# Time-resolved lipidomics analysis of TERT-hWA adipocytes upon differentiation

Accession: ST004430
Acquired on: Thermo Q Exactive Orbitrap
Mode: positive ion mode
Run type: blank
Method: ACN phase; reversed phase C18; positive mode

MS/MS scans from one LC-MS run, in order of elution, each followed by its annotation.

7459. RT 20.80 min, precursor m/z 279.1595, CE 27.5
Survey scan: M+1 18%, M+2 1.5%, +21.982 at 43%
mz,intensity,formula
57.0708,19,C4H9+
149.0237,100,C8H5O3+ (C8H18O lost)
167.0343,5,C8H7O4+ (C8H16 lost)
191.0706,13,C11H11O3+ (C5H12O lost)
209.0813,17,C11H13O4+ (C5H10 lost)
Interpretation: C16H23O4+; most likely C16H22O4 as [M+H]+. No structure assigned. Class: Benzene and substituted derivatives.
Candidates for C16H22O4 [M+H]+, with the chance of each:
2-O-pentan-2-yl 1-O-propyl benzene-1,2-dicarboxylate, CCCOC(=O)c1ccccc1C(=O)OC(C)CCC (0.06)
Dibutyl phthalate, CCCCOC(=O)c1ccccc1C(=O)OCCCC (0.04)
Diisobutyl phthalate, CC(C)COC(=O)c1ccccc1C(=O)OCC(C)C (0.03)
something else (0.87)

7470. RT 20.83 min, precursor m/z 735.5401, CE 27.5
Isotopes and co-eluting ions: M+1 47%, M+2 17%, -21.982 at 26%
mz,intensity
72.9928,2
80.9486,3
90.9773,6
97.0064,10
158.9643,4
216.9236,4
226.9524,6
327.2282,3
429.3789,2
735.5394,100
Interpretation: Unassigned.

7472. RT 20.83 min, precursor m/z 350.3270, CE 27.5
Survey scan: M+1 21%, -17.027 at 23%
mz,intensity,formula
57.0707,17,C4H9+
71.0862,17,C5H11+
85.1018,13,C6H13+
89.0604,81,
97.0074,11,
107.0707,13,C4H11O3+
128.9539,12,
133.0862,15,
149.1176,9,C7H17O3+
151.0968,100,C6H15O4+ (C13H29N lost)
Interpretation: C19H44NO4+; most likely C19H40O4 as [M+NH4]+. No structure assigned. Class: Organooxygen compounds.
Candidates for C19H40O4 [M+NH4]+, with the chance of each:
2-[2-(2-tridecoxyethoxy)ethoxy]ethanol, CCCCCCCCCCCCCOCCOCCOCCO (0.50)
2-[2-(2-tridecan-2-yloxyethoxy)ethoxy]ethanol, CCCCCCCCCCCC(C)OCCOCCOCCO (0.07)
2-[2-[2-(11-methyldodecoxy)ethoxy]ethoxy]ethanol, CC(C)CCCCCCCCCCOCCOCCOCCO (0.03)
something else (0.40)
